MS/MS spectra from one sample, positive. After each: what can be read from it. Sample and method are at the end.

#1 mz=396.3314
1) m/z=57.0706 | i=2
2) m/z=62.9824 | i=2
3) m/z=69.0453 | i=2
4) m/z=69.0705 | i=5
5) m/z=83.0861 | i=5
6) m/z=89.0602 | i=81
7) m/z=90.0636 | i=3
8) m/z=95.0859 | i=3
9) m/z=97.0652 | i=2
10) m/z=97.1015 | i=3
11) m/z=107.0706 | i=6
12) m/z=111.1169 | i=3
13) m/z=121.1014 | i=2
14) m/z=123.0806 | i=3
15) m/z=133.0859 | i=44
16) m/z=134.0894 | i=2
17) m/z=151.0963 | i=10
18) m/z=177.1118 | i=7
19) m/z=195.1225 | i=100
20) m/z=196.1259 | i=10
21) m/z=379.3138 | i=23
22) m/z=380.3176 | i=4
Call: C20H46NO6+; most likely C20H42O6 as [M+NH4]+. No structure assigned. It comes off at 4.3 min.
Structure candidates for C20H42O6 [M+NH4]+, most likely first: OCCCCCCCCCCCCOCCOCCOCCOCCO (0.11); CCCCCCCCCCCC(O)OCCOCCOCCOCCO (in silico) (0.03); other (0.86)
Peaks: 69.0705 C5H9+; 83.0861 C6H11+; 89.0602 C4H9O2+; 107.0706 C4H11O3+; 133.0859 C6H13O3+; 151.0963 C6H15O4+; 177.1118 C8H17O4+; 195.1225 C8H19O5+

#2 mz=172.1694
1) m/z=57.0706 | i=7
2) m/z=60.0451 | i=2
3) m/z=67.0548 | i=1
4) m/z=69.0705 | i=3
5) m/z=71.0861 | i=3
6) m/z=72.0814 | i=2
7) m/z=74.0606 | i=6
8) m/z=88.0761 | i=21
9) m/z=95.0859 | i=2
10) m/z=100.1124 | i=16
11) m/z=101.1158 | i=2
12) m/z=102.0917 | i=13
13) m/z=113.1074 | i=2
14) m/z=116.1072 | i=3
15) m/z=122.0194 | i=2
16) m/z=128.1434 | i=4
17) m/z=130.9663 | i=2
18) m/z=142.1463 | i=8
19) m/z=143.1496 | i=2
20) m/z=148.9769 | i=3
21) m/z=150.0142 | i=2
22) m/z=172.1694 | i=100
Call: C10H22NO+; most likely C10H21NO as [M+H]+. No structure assigned. It comes off at 4.2 min.
Structure candidates for C10H21NO [M+H]+, most likely first: N,N-Dimethyloctanamide, CCCCCCCC(=O)N(C)C (0.08); N-pentylpentanamide, CCCCCNC(=O)CCCC (0.05); Decanamide, CCCCCCCCCC(N)=O (0.05); other (0.82)
Peaks: 57.0706 C4H9+; 60.0451 C2H6NO+; 67.0548 C5H7+; 69.0705 C5H9+; 71.0861 C5H11+; 72.0814 C4H10N+; 74.0606 C3H8NO+ (loss of C7H14); 88.0761 C4H10NO+ (loss of C6H12); 95.0859 C7H11+ (loss of C3H11NO); 100.1124 C6H14N+ (loss of C4H8O); 102.0917 C5H12NO+ (loss of C5H10); 116.1072 C6H14NO+ (loss of C4H8); 128.1434 C8H18N+ (loss of C2H4O); 172.1694 precursor

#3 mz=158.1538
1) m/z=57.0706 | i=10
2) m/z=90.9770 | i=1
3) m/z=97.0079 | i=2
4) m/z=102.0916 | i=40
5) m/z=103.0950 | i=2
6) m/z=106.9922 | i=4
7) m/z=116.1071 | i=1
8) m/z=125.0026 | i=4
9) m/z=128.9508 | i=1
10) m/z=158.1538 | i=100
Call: Composition C9H20NO+; not identified further. It comes off at 3.9 min.
Peaks: 57.0706 C4H9+; 102.0916 C5H12NO+ (loss of C4H8); 158.1538 precursor

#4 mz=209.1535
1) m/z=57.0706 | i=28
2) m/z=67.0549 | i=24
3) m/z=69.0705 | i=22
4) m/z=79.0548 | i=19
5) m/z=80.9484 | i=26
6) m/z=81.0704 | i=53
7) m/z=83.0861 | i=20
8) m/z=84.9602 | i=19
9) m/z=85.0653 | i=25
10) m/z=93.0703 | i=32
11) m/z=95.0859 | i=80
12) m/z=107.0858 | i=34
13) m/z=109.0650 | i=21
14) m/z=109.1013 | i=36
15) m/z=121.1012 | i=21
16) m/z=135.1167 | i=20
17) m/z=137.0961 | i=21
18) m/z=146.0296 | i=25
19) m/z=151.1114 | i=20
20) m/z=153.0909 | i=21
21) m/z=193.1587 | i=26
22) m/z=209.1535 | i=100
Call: Composition C13H21O2+; not identified further. It comes off at 3.8 min.
Peaks: 57.0706 C4H9+; 67.0549 C5H7+; 69.0705 C5H9+; 79.0548 C6H7+; 81.0704 C6H9+; 83.0861 C6H11+; 85.0653 C5H9O+; 93.0703 C7H9+; 95.0859 C7H11+; 107.0858 C8H11+; 109.0650 C7H9O+; 109.1013 C8H13+; 121.1012 C9H13+ (loss of C4H8O2); 135.1167 C10H15+ (loss of C3H6O2); 137.0961 C9H13O+ (loss of C4H8O); 151.1114 C10H15O+ (loss of C3H6O); 153.0909 C9H13O2+ (loss of C4H8); 209.1535 precursor

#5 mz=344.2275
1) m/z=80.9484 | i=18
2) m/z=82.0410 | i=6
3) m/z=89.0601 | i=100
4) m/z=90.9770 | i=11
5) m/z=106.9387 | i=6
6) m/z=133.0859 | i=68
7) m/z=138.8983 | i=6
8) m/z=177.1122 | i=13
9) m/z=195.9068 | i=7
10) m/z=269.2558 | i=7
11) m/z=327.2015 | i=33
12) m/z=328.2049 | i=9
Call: heptaethylene glycol, OCCOCCOCCOCCOCCOCCOCCO; C14H30O8, [M+NH4]+. No standard was run. Likely class: Organooxygen compounds. It comes off at 2.3 min.
Structure candidates for C14H30O8 [M+NH4]+, most likely first: heptaethylene glycol, OCCOCCOCCOCCOCCOCCOCCO (0.93); other (0.07)
Peaks: 89.0601 C4H9O2+; 133.0859 C6H13O3+; 177.1122 C8H17O4+; 327.2015 C14H31O8+ (loss of NH3)

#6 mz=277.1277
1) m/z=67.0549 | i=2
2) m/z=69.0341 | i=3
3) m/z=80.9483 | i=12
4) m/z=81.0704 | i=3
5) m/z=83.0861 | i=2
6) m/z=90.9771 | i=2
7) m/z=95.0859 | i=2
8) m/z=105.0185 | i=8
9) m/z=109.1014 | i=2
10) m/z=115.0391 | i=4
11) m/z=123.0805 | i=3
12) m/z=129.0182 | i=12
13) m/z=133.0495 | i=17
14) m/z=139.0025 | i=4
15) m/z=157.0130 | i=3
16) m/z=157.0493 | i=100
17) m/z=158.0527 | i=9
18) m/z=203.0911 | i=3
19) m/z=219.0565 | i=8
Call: Triethyl citrate, CCOC(=O)CC(O)(CC(=O)OCC)C(=O)OCC; C12H20O7, [M+H]+. No standard was run. Likely class: Carboxylic acids and derivatives. It comes off at 3.5 min.
Structure candidates for C12H20O7 [M+H]+, most likely first: Triethyl citrate, CCOC(=O)CC(O)(CC(=O)OCC)C(=O)OCC (0.92); other (0.08)
Peaks: 105.0185 C3H5O4+; 129.0182 C5H5O4+; 133.0495 C5H9O4+; 157.0493 C7H9O4+

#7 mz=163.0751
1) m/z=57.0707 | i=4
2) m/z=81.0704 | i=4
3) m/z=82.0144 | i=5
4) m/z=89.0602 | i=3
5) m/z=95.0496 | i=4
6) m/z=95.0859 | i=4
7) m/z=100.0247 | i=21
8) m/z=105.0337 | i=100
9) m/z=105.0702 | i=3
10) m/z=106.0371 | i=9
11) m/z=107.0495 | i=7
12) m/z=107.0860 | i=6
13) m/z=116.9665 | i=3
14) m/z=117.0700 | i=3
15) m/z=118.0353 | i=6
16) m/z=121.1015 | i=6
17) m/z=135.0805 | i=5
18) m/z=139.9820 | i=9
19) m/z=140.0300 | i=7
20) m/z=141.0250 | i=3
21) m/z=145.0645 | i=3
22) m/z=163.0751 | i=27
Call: Composition C10H11O2+; not identified further. It comes off at 3.6 min.
Structure candidates, most likely first: Benzoylacetone, CC(=O)CC(=O)c1ccccc1 as [M+H]+ (0.30); Allyl benzoate, C=CCOC(=O)c1ccccc1 as [M+H]+ (0.07); 3-hydroxypropyl benzoate, O=C(OCCCO)c1ccccc1 as [M+H-H2O]+ (0.05); 2-hydroxypropyl benzoate, CC(O)COC(=O)c1ccccc1 as [M+H-H2O]+ (0.04); other (0.54)
Peaks: 81.0704 C6H9+ (loss of C4H2O2); 105.0337 C7H5O+ (loss of C3H6O); 107.0495 C7H7O+ (loss of C3H4O); 107.0860 C8H11+ (loss of C2O2); 135.0805 C9H11O+ (loss of CO); 163.0751 precursor

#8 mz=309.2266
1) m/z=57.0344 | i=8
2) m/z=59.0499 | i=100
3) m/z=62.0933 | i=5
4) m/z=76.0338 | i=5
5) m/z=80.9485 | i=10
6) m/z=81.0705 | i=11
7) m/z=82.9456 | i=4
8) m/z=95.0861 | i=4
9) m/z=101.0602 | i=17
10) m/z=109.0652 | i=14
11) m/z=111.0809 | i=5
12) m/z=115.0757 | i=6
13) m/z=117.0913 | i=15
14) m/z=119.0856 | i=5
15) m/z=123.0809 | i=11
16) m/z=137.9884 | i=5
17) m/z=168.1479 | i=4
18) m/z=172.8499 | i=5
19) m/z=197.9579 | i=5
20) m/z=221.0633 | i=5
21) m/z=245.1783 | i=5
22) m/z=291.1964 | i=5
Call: C15H33O6+; most likely C15H32O6 as [M+H]+. No structure assigned. It comes off at 2.9 min.
Structure candidates for C15H32O6 [M+H]+, most likely first: PPG (5), CC(O)COC(C)COC(C)COC(C)COC(C)CO (0.38); CC(O)COC(C)COCC(C)OCC(C)OCC(C)O (0.04); other (0.58)
Peaks: 57.0344 C3H5O+; 59.0499 C3H7O+; 81.0705 C6H9+; 95.0861 C7H11+; 101.0602 C5H9O2+; 109.0652 C7H9O+; 111.0809 C7H11O+; 115.0757 C6H11O2+; 117.0913 C6H13O2+; 119.0856 C9H11+; 123.0809 C8H11O+

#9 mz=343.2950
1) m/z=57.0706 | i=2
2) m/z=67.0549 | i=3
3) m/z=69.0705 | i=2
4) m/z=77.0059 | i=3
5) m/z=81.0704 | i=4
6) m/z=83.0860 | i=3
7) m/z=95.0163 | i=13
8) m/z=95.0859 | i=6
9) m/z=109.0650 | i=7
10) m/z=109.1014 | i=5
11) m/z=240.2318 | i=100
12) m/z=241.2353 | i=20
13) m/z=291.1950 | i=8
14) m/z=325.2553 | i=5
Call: Composition C19H39N2O3+; not identified further. Likely class: Carboxylic acids and derivatives. It comes off at 4.2 min.
Peaks: 81.0704 C6H9+; 95.0859 C7H11+; 109.0650 C7H9O+; 109.1014 C8H13+; 240.2318 C15H30NO+

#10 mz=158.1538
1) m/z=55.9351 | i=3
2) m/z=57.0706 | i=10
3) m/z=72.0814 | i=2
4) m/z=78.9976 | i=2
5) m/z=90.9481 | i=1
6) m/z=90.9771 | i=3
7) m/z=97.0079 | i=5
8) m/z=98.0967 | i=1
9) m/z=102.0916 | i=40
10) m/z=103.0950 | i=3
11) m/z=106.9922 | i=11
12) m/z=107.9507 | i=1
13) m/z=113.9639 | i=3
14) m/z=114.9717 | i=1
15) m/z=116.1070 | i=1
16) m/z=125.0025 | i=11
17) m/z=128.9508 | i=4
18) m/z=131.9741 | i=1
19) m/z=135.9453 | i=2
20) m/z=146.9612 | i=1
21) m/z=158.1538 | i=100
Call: Composition C9H20NO+; not identified further. It comes off at 3.4 min.
Peaks: 57.0706 C4H9+; 72.0814 C4H10N+ (loss of C5H10O); 102.0916 C5H12NO+ (loss of C4H8); 158.1538 precursor

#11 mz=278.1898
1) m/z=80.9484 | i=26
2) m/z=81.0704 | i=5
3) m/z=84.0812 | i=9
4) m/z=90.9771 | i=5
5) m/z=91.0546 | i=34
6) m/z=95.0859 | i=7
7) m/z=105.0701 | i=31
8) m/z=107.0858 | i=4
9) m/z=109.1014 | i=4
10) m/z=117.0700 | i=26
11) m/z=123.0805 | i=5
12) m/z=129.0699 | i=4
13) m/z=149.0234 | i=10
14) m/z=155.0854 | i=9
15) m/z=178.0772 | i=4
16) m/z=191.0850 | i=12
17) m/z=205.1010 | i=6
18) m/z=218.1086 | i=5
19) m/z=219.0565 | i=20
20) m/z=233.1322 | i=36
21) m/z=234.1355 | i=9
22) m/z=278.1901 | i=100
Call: Composition C20H24N+; not identified further. Likely class: Dibenzocycloheptenes. It comes off at 3.8 min.
Peaks: 81.0704 C6H9+; 84.0812 C5H10N+; 91.0546 C7H7+; 95.0859 C7H11+; 105.0701 C8H9+; 107.0858 C8H11+; 109.1014 C8H13+; 117.0700 C9H9+; 129.0699 C10H9+; 155.0854 C12H11+; 178.0772 C14H10+•; 191.0850 C15H11+ (loss of C5H13N); 205.1010 C16H13+ (loss of C4H11N); 218.1086 C17H14+•; 233.1322 C18H17+ (loss of C2H7N); 278.1901 precursor

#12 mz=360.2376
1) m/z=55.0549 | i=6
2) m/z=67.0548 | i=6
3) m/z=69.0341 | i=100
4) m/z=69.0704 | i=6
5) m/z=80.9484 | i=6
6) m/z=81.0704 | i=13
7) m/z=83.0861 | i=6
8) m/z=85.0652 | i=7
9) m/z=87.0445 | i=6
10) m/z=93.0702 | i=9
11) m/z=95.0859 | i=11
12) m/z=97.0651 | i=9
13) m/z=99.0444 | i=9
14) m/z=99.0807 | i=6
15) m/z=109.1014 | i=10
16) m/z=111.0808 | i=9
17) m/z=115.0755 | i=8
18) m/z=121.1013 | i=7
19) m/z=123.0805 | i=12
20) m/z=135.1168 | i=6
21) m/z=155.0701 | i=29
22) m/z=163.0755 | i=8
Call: C18H34NO6+; most likely C18H30O6 as [M+NH4]+. No structure assigned. It comes off at 3.9 min.
Peaks: 55.0549 C4H7+; 67.0548 C5H7+; 69.0341 C4H5O+; 69.0704 C5H9+; 81.0704 C6H9+; 83.0861 C6H11+; 85.0652 C5H9O+; 87.0445 C4H7O2+; 93.0702 C7H9+; 95.0859 C7H11+; 97.0651 C6H9O+; 99.0444 C5H7O2+; 99.0807 C6H11O+; 109.1014 C8H13+; 111.0808 C7H11O+; 115.0755 C6H11O2+; 121.1013 C9H13+; 123.0805 C8H11O+; 135.1168 C10H15+; 155.0701 C8H11O3+; 163.0755 C10H11O2+

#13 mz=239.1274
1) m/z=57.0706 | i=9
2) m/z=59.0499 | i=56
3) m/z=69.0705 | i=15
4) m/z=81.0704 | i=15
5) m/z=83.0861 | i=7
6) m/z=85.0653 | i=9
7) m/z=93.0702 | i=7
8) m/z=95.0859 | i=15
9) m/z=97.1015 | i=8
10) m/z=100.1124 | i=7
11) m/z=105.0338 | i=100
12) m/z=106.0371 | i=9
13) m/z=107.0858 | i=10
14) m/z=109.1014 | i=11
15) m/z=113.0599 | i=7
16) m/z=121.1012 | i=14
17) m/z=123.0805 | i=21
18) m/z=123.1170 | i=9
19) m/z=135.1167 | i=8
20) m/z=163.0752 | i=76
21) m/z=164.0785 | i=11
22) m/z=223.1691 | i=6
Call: C13H19O4+; most likely C13H18O4 as [M+H]+. No structure assigned. Likely class: Benzene and substituted derivatives. It comes off at 3.8 min.
Peaks: 57.0706 C4H9+; 59.0499 C3H7O+; 69.0705 C5H9+; 81.0704 C6H9+; 83.0861 C6H11+; 85.0653 C5H9O+; 93.0702 C7H9+; 95.0859 C7H11+; 97.1015 C7H13+; 105.0338 C7H5O+; 107.0858 C8H11+; 109.1014 C8H13+; 113.0599 C6H9O2+; 121.1012 C9H13+; 123.0805 C8H11O+; 123.1170 C9H15+; 135.1167 C10H15+; 163.0752 C10H11O2+ (loss of C3H8O2)

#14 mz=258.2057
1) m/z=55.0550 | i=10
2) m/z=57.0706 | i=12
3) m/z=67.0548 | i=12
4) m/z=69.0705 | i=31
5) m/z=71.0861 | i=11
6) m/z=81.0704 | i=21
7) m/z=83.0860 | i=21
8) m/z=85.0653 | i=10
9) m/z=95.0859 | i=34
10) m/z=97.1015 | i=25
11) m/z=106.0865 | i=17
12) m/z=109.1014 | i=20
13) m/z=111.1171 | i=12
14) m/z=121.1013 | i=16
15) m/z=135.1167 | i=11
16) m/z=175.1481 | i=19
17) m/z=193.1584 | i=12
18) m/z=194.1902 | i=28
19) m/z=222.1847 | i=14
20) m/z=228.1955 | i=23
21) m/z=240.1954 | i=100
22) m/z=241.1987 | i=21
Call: C14H28NO3+; most likely C14H27NO3 as [M+H]+. No structure assigned. Likely class: Fatty Acyls. It comes off at 4.1 min.
Structure candidates for C14H27NO3 [M+H]+, most likely first: 14-amino-14-oxotetradecanoic acid, NC(=O)CCCCCCCCCCCCC(=O)O (in silico) (0.16); other (0.84)
Peaks: 55.0550 C4H7+; 57.0706 C4H9+; 67.0548 C5H7+; 69.0705 C5H9+; 71.0861 C5H11+; 81.0704 C6H9+; 83.0860 C6H11+; 85.0653 C5H9O+; 95.0859 C7H11+; 97.1015 C7H13+; 106.0865 C4H12NO2+; 109.1014 C8H13+; 111.1171 C8H15+; 121.1013 C9H13+; 135.1167 C10H15+; 175.1481 C13H19+ (loss of CH9NO3); 193.1584 C13H21O+ (loss of CH7NO2); 194.1902 C13H24N+ (loss of CH2O2 + H2O); 222.1847 C14H24NO+ (loss of 2 H2O); 228.1955 C13H26NO2+ (loss of CH2O); 240.1954 C14H26NO2+ (loss of H2O)

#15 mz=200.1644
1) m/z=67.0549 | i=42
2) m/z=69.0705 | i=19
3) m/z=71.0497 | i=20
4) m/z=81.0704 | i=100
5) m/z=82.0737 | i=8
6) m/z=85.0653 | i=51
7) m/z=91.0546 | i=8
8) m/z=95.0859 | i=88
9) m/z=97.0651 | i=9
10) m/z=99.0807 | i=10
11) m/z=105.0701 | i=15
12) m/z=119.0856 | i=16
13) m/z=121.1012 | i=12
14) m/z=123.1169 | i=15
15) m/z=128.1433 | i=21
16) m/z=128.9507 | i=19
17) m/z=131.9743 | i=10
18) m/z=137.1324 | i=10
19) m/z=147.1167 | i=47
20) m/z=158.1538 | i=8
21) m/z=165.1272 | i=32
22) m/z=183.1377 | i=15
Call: Composition C11H22NO2+; not identified further. It comes off at 3.4 min.
Peaks: 67.0549 C5H7+; 69.0705 C5H9+; 71.0497 C4H7O+; 81.0704 C6H9+; 85.0653 C5H9O+; 91.0546 C7H7+; 95.0859 C7H11+; 97.0651 C6H9O+; 99.0807 C6H11O+; 105.0701 C8H9+ (loss of C3H13NO2); 119.0856 C9H11+ (loss of C2H11NO2); 121.1012 C9H13+ (loss of C2H9NO2); 123.1169 C9H15+ (loss of C2H7NO2); 137.1324 C10H17+ (loss of CH5NO2); 147.1167 C11H15+ (loss of 2 H2O + NH3); 158.1538 C9H20NO+ (loss of C2H2O); 165.1272 C11H17O+ (loss of H2O + NH3); 183.1377 C11H19O2+ (loss of NH3)

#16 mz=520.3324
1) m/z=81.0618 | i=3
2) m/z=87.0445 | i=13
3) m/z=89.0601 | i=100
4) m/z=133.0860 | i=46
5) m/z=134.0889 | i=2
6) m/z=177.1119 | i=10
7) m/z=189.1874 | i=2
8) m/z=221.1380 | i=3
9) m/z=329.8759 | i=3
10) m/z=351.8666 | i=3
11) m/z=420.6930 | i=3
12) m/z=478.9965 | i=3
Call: Neutral formula C22H46O12 ([M+NH4]+); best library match undecaethylene glycol, SMILES O(CCOCCOCCOCCOCCO)CCOCCOCCOCCOCCOCCO. Compound class: Organooxygen compounds. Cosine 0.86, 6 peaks. It comes off at 2.5 min.
Peaks: 87.0445 C4H7O2+; 89.0601 C4H9O2+; 133.0860 C6H13O3+; 177.1119 C8H17O4+; 221.1380 C10H21O5+

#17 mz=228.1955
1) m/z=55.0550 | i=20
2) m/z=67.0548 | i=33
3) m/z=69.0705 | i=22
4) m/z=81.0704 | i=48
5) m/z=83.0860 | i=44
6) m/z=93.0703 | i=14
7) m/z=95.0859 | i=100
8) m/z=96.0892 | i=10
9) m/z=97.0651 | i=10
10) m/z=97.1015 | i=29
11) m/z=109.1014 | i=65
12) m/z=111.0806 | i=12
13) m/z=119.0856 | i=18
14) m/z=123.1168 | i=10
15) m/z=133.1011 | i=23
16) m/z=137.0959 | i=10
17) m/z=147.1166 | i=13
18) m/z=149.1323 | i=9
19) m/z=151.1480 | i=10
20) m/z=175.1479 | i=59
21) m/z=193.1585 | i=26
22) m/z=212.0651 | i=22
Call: Composition C13H26NO2+; not identified further. Likely class: Fatty Acyls. It comes off at 3.8 min.
Peaks: 55.0550 C4H7+; 67.0548 C5H7+; 69.0705 C5H9+; 81.0704 C6H9+; 83.0860 C6H11+; 93.0703 C7H9+; 95.0859 C7H11+; 97.0651 C6H9O+; 97.1015 C7H13+; 109.1014 C8H13+; 111.0806 C7H11O+; 119.0856 C9H11+; 123.1168 C9H15+; 133.1011 C10H13+ (loss of C3H13NO2); 147.1166 C11H15+ (loss of C2H11NO2); 149.1323 C11H17+ (loss of C2H9NO2); 151.1480 C11H19+ (loss of C2H7NO2); 175.1479 C13H19+ (loss of 2 H2O + NH3); 193.1585 C13H21O+ (loss of H2O + NH3)

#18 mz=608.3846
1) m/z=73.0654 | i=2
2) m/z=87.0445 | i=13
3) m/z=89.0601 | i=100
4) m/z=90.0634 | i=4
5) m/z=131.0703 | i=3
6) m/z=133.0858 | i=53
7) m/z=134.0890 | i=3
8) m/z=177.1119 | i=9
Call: C26H54O14, [M+NH4]+: HO-PEG13-OH or an isomer (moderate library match). OCCOCCOCCOCCOCCOCCOCCOCCOCCOCCOCCOCCOCCO. It comes off at 2.7 min.
Peaks: 73.0654 C4H9O+; 87.0445 C4H7O2+; 89.0601 C4H9O2+; 133.0858 C6H13O3+; 177.1119 C8H17O4+

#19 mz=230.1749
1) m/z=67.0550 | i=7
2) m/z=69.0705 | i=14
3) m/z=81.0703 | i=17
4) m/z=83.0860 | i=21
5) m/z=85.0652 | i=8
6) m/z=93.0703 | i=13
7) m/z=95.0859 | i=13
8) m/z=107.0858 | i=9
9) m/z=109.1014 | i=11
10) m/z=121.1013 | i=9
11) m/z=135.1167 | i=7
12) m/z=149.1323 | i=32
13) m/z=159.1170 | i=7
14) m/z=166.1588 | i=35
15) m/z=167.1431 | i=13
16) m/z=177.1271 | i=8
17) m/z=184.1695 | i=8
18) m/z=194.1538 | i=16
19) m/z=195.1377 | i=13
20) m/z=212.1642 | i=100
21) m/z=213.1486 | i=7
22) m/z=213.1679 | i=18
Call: C12H24NO3+; most likely C12H23NO3 as [M+H]+. No structure assigned. Likely class: Fatty Acyls. It comes off at 3.5 min.
Structure candidates for C12H23NO3 [M+H]+, most likely first: 12-amino-12-oxododecanoic acid, NC(=O)CCCCCCCCCCC(=O)O (in silico) (0.21); other (0.79)
Peaks: 67.0550 C5H7+; 69.0705 C5H9+; 81.0703 C6H9+; 83.0860 C6H11+; 85.0652 C5H9O+; 93.0703 C7H9+; 95.0859 C7H11+; 107.0858 C8H11+; 109.1014 C8H13+; 121.1013 C9H13+; 135.1167 C10H15+ (loss of C2H9NO3); 149.1323 C11H17+ (loss of CH7NO3); 159.1170 C12H15+ (loss of H9NO3); 166.1588 C11H20N+ (loss of CH2O2 + H2O); 167.1431 C11H19O+ (loss of CH5NO2); 177.1271 C12H17O+ (loss of 2 H2O + NH3); 184.1695 C11H22NO+ (loss of CH2O2); 194.1538 C12H20NO+ (loss of 2 H2O); 195.1377 C12H19O2+ (loss of H2O + NH3); 212.1642 C12H22NO2+ (loss of H2O); 213.1486 C12H21O3+ (loss of NH3)

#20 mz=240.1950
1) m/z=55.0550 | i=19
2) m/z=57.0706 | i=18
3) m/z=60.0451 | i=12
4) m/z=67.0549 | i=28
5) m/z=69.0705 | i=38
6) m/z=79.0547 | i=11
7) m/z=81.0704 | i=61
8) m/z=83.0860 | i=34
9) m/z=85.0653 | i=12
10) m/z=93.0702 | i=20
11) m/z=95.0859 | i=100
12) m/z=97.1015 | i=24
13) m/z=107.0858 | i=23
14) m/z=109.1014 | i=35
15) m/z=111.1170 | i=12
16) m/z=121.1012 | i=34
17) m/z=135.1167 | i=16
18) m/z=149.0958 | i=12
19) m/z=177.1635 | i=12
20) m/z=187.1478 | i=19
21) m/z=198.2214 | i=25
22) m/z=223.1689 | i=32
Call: Composition C14H26NO2+; not identified further. It comes off at 4.2 min.
Peaks: 55.0550 C4H7+; 57.0706 C4H9+; 67.0549 C5H7+; 69.0705 C5H9+; 79.0547 C6H7+; 81.0704 C6H9+; 83.0860 C6H11+; 85.0653 C5H9O+; 93.0702 C7H9+; 95.0859 C7H11+; 97.1015 C7H13+; 107.0858 C8H11+; 109.1014 C8H13+; 111.1170 C8H15+; 121.1012 C9H13+; 135.1167 C10H15+; 177.1635 C13H21+ (loss of CH5NO2); 187.1478 C14H19+ (loss of 2 H2O + NH3); 223.1689 C14H23O2+ (loss of NH3)

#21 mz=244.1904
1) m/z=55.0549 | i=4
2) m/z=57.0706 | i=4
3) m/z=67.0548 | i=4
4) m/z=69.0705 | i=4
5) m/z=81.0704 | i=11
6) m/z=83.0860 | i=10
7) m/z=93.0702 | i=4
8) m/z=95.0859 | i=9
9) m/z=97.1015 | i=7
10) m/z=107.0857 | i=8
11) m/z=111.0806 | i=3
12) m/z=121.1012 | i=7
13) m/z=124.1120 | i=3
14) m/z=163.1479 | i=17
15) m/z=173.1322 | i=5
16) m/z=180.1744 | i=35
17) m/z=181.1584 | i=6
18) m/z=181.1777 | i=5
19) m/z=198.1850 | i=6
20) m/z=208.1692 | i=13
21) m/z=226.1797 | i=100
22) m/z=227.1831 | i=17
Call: C13H26NO3+; most likely C13H25NO3 as [M+H]+. No structure assigned. Likely class: Fatty Acyls. It comes off at 3.8 min.
Structure candidates for C13H25NO3 [M+H]+, most likely first: 13-amino-13-oxotridecanoic acid, NC(=O)CCCCCCCCCCCC(=O)O (in silico) (0.21); other (0.79)
Peaks: 69.0705 C5H9+; 81.0704 C6H9+; 83.0860 C6H11+; 93.0702 C7H9+; 95.0859 C7H11+; 97.1015 C7H13+; 107.0857 C8H11+; 121.1012 C9H13+; 163.1479 C12H19+ (loss of CH7NO3); 173.1322 C13H17+ (loss of H9NO3); 180.1744 C12H22N+ (loss of CH2O2 + H2O); 181.1584 C12H21O+ (loss of CH5NO2); 198.1850 C12H24NO+ (loss of CH2O2); 208.1692 C13H22NO+ (loss of 2 H2O); 226.1797 C13H24NO2+ (loss of H2O)

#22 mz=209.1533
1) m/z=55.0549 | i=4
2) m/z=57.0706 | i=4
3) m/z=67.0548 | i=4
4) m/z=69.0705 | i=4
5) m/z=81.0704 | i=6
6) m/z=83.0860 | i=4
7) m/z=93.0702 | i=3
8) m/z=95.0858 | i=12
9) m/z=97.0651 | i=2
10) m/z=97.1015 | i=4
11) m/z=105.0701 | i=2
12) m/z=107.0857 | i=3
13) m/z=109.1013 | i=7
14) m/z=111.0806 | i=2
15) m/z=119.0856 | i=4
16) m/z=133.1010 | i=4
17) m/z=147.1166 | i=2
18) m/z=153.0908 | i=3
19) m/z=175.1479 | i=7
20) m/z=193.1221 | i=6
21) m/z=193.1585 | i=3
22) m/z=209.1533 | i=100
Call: Composition C13H21O2+; not identified further. It comes off at 4.1 min.
Peaks: 55.0549 C4H7+; 57.0706 C4H9+; 67.0548 C5H7+; 69.0705 C5H9+; 81.0704 C6H9+; 83.0860 C6H11+; 93.0702 C7H9+; 95.0858 C7H11+; 97.0651 C6H9O+; 97.1015 C7H13+; 105.0701 C8H9+; 107.0857 C8H11+; 109.1013 C8H13+; 111.0806 C7H11O+ (loss of C6H10O); 119.0856 C9H11+ (loss of C4H10O2); 133.1010 C10H13+ (loss of C3H8O2); 147.1166 C11H15+ (loss of C2H6O2); 153.0908 C9H13O2+ (loss of C4H8); 193.1221 C12H17O2+ (loss of CH4); 209.1533 precursor

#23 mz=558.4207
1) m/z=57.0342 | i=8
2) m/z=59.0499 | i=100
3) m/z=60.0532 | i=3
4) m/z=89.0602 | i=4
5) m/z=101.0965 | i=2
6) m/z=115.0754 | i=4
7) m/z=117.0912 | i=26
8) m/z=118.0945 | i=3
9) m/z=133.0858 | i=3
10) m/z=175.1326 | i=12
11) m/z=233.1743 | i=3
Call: PPG (9), CC(O)COC(C)COC(C)COC(C)COC(C)COC(C)COC(C)COC(C)COC(C)CO; C27H56O10, [M+NH4]+. No standard was run. Likely class: Organooxygen compounds. It comes off at 4.2 min.
Structure candidates for C27H56O10 [M+NH4]+, most likely first: PPG (9), CC(O)COC(C)COC(C)COC(C)COC(C)COC(C)COC(C)COC(C)COC(C)CO (0.97); other (0.03)
Peaks: 57.0342 C3H5O+; 59.0499 C3H7O+; 115.0754 C6H11O2+; 117.0912 C6H13O2+; 175.1326 C9H19O3+

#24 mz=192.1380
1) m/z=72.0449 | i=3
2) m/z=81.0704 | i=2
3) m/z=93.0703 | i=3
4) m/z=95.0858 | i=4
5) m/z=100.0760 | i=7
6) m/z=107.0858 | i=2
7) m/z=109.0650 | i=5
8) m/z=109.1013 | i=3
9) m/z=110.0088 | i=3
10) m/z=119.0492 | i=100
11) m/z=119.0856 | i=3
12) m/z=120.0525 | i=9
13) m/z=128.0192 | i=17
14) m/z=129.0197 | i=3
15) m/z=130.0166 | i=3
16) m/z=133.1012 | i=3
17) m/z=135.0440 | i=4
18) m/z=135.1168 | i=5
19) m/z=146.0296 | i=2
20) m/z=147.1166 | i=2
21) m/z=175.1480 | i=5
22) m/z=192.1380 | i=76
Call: Composition C12H18NO+; not identified further. Likely class: Benzene and substituted derivatives. It comes off at 3.8 min.
Peaks: 95.0858 C7H11+ (loss of C5H7NO); 100.0760 C5H10NO+ (loss of C7H8); 109.0650 C7H9O+ (loss of C5H9N); 119.0492 C8H7O+ (loss of C4H11N); 135.1168 C10H15+ (loss of C2H3NO); 192.1380 precursor

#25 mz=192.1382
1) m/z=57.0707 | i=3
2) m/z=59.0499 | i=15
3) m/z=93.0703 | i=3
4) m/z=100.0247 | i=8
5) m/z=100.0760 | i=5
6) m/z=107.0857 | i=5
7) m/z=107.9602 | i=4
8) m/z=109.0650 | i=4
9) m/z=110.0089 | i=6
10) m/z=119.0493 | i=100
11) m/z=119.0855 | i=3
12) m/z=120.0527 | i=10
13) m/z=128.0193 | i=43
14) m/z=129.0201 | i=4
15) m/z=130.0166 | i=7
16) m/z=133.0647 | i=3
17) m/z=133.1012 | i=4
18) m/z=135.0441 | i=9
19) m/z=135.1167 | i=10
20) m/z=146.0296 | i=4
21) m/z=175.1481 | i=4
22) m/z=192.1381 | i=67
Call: Composition C12H18NO+; not identified further. Likely class: Benzene and substituted derivatives. It comes off at 3.3 min.
Peaks: 59.0499 C3H7O+; 100.0760 C5H10NO+ (loss of C7H8); 107.0857 C8H11+ (loss of C4H7NO); 119.0493 C8H7O+ (loss of C4H11N); 133.1012 C10H13+ (loss of C2H5NO); 135.1167 C10H15+ (loss of C2H3NO); 192.1381 precursor

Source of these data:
MS platform: Q Exactive
Sample metadata: run type: blank
Study: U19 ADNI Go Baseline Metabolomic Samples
Keywords: plasma
MassIVE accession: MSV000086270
